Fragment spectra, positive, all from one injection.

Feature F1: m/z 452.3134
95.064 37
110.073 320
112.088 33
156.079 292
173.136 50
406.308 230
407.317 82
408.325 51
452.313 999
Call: Ion C24H42N3O5+, likely [M+H]+ of C24H41N3O5; structure open. Likely class: Carboxylic acids and derivatives. (p = 0.95). Retention 4.3 min.
Peak assignments: 452.313 = C24H42N3O5+ precursor | 408.325 = C23H42N3O3+ loss of CO2 | 406.308 = C23H40N3O3+ loss of CH2O2 | 156.079 = C6H10N3O2+ | 112.088 = C5H10N3+ | 110.073 = C5H8N3+
Ranked candidates for C24H41N3O5 [M+H]+: O=C(O)CCCCCCCCCCCCCCCCC(=O)NC(Cc1cnc[nH]1)C(=O)O (in silico) (0.12) | O=C(CCCCCCCC1OC1CCCCCCCCO)NC(Cc1cnc[nH]1)C(=O)O (in silico) (0.04) | not listed (0.84)

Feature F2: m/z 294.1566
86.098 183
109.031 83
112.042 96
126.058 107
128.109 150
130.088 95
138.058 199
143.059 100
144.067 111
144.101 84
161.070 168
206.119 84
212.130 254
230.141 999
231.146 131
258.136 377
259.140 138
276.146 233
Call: Ion C12H24NO7+, likely [M+H]+ of C12H23NO7; structure open. Likely class: Carboxylic acids and derivatives. (p = 0.94). Retention 0.4 min.
Peak assignments: 276.146 = C12H22NO6+ loss of H2O | 258.136 = C12H20NO5+ loss of 2 H2O | 230.141 = C11H20NO4+ loss of CH2O2 + H2O | 212.130 = C11H18NO3+ loss of CH6O4 | 144.067 = C6H10NO3+ loss of C6H14O4 | 138.058 = C7H8NO2+ loss of C5H16O5 | 130.088 = C6H12NO2+ loss of C6H12O5 | 128.109 = C7H14NO+ loss of C5H10O6 | 126.058 = C6H8NO2+ loss of C6H16O5 | 112.042 = C5H6NO2+ loss of C7H18O5 | 109.031 = C6H5O2+ loss of C6H19NO5 | 86.098 = C5H12N+

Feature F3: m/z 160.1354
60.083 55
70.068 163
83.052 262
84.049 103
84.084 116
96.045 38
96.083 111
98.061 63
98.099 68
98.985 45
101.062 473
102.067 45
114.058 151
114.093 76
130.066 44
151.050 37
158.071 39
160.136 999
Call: Tentative composition C8H18NO2+. (p = 0.90). Retention 0.2 min.
Peak assignments: 160.136 = C8H18NO2+ precursor | 114.093 = C6H12NO+ loss of C2H6O | 101.062 = C5H9O2+ loss of C3H9N | 98.099 = C6H12N+ loss of C2H6O2 | 98.061 = C5H8NO+ loss of C3H10O | 96.083 = C6H10N+ loss of C2H8O2 | 83.052 = C5H7O+ loss of C3H11NO

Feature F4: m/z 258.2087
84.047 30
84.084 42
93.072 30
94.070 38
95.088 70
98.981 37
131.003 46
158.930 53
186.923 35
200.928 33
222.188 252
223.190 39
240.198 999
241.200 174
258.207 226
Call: Ion C14H28NO3+, likely [M+H]+ of C14H27NO3; structure open. (p = 0.92). Retention 3.0 min.
Peak assignments: 258.207 = C14H28NO3+ precursor | 240.198 = C14H26NO2+ loss of H2O | 222.188 = C14H24NO+ loss of 2 H2O | 95.088 = C7H11+ loss of C7H17NO3
Ranked candidates for C14H27NO3 [M+H]+: CC1NC(CCCCCCCC(=O)O)CCC1O (0.21) | not listed (0.79)

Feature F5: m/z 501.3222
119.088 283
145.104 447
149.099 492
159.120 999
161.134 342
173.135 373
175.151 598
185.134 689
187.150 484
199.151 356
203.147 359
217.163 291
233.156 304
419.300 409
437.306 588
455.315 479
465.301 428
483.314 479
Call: The ion is C30H45O6+. (p = 1.00). Retention 5.6 min.
Peak assignments: 483.314 = C30H43O5+ loss of H2O | 465.301 = C30H41O4+ loss of 2 H2O | 437.306 = C29H41O3+ loss of CH2O2 + H2O | 419.300 = C29H39O2+ loss of CH6O4 | 233.156 = C15H21O2+ | 217.163 = C15H21O+ | 203.147 = C14H19O+ | 199.151 = C15H19+ | 187.150 = C14H19+ | 185.134 = C14H17+ | 175.151 = C13H19+ | 173.135 = C13H17+ | 161.134 = C12H17+ | 159.120 = C12H15+ | 149.099 = C10H13O+ | 145.104 = C11H13+ | 119.088 = C9H11+

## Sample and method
Sample origin: Mus musculus
Mass spectrometer: maXis
Time: day 9 of C21
Genotype: TH-Cre
Material: feces
Treatment: activating DREADD virus with C21
